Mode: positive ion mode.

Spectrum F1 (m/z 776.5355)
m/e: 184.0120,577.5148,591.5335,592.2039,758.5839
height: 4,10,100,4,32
PS 35:1, C41H78NO10P, [M+H]+; phosphatidylserine by its class-specific fragments. Observed at 27.9 min.

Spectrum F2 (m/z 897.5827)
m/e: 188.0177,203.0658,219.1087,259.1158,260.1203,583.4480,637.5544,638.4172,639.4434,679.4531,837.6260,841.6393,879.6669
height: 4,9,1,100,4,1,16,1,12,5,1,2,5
No annotation. Observed at 27.2 min.

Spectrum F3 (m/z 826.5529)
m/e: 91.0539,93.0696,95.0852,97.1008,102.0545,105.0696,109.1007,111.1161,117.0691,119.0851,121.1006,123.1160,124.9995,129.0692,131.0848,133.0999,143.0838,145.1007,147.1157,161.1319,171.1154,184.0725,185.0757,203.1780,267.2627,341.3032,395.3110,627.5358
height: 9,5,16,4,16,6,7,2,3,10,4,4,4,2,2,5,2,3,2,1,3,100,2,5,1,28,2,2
Lipid PS 39:4 (C45H80NO10P, [M+H]+); chains and positions are not fixed. (p = 0.93). Observed at 27.4 min.

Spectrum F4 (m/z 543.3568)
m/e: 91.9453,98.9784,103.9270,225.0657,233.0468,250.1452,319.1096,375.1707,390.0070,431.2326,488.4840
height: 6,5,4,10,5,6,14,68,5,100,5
Unknown. Observed at 27.6 min.

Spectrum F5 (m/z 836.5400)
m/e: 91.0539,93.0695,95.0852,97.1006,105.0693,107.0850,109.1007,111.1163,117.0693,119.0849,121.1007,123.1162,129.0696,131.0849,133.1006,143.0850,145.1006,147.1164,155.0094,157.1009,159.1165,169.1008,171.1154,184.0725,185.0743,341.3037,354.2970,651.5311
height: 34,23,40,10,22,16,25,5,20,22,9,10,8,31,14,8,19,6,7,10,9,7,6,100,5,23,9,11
Lipid PS 40:6 (C46H78NO10P, [M+H]+); chains and positions are not fixed. (p = 0.96). Observed at 27.3 min.

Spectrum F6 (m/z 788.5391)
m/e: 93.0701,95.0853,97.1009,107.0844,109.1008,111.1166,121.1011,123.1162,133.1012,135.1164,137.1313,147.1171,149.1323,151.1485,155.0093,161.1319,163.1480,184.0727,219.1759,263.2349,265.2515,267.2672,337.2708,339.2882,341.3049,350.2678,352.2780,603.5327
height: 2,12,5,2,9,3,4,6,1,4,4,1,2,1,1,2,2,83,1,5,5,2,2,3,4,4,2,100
Level 3: PS 36:2 | C42H78NO10P | [M+H]+. Observed at 27.4 min.

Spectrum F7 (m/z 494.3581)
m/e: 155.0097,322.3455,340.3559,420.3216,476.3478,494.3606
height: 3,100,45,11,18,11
[M+H]+ of LPE O-20:1, C25H52NO6P; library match, given at the level the spectrum supports. Belongs to ether lysophosphatidylethanolamine. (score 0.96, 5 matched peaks). Observed at 27.1 min.

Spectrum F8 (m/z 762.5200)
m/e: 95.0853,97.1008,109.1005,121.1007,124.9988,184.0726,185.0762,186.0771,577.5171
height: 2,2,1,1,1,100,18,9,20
C40H77NO10P+; most likely C40H76NO10P as [M+H]+. No structure assigned. Class: Glycerophospholipids. (p = 1.00). Observed at 27.3 min.

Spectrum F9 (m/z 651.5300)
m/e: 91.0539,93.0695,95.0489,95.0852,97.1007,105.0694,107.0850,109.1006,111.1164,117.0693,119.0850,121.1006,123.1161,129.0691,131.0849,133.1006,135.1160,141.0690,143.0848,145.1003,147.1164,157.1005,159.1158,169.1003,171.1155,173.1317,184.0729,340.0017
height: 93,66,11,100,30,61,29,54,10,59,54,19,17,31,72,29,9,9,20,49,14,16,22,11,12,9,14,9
C43H71O4+; most likely C43H72O5 as [M+H-H2O]+. No structure assigned. Class: Glycerolipids. (p = 0.94). Observed at 26.8 min.

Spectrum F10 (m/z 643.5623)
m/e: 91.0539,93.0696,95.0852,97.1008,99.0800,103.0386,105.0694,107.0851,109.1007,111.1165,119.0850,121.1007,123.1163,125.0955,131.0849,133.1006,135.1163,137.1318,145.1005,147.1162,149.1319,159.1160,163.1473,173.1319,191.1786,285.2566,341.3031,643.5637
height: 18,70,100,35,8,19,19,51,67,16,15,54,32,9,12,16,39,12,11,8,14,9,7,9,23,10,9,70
Ion formula probably C42H75O4+. Observed at 28.7 min.

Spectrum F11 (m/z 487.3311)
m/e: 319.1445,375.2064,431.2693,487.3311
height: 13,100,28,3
C30H48O3P+; most likely C30H47O3P as [M+H]+. No structure assigned. Class: Benzene and substituted derivatives. (p = 0.97). Observed at 29.2 min.
Possible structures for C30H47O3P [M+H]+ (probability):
- CCP(=O)(Oc1ccc(C(C)(C)C)cc1C(C)(C)C)Oc1ccc(C(C)(C)C)cc1C(C)(C)C (in silico) (8%)
- bis(2,4-ditert-butyl-6-methylphenyl) hydrogen phosphite, Cc1cc(C(C)(C)C)cc(C(C)(C)C)c1OP(O)Oc1c(C)cc(C(C)(C)C)cc1C(C)(C)C (6%)
- bis(2,4-ditert-butylphenyl) ethyl phosphite, CCOP(Oc1ccc(C(C)(C)C)cc1C(C)(C)C)Oc1ccc(C(C)(C)C)cc1C(C)(C)C (4%)
- bis(2,6-ditert-butyl-4-methylphenyl) hydrogen phosphite, Cc1cc(C(C)(C)C)c(OP(O)Oc2c(C(C)(C)C)cc(C)cc2C(C)(C)C)c(C(C)(C)C)c1 (4%)
- other (78%)

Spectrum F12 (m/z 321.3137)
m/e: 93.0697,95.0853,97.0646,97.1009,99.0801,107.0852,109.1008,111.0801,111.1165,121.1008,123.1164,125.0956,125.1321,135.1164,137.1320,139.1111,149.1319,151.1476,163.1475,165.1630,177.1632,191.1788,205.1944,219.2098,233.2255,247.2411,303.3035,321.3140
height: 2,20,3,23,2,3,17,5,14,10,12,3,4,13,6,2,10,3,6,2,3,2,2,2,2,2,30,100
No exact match. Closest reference: Lactobacillic acid, CCCCCCC1CC1CCCCCCCCCC(=O)O ([M+H-H2O]+ 279.2682), shifted by +42.0470 (+C3H6). Ion formula C22H41O+. Observed at 29.0 min.

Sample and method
Source: Homo sapiens
Mass spectrometer: LTQ Orbitrap Velos
Preparation in this study: Lipids extracted from infected cells; LC-MS on LTQ Orbitrap Velos in positive ionization mode.
Material: cells
Treatment: mock infection
Dose: MOI 5
Method: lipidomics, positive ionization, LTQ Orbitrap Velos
Strain: 2B4
Time: 60 h post-infection
Data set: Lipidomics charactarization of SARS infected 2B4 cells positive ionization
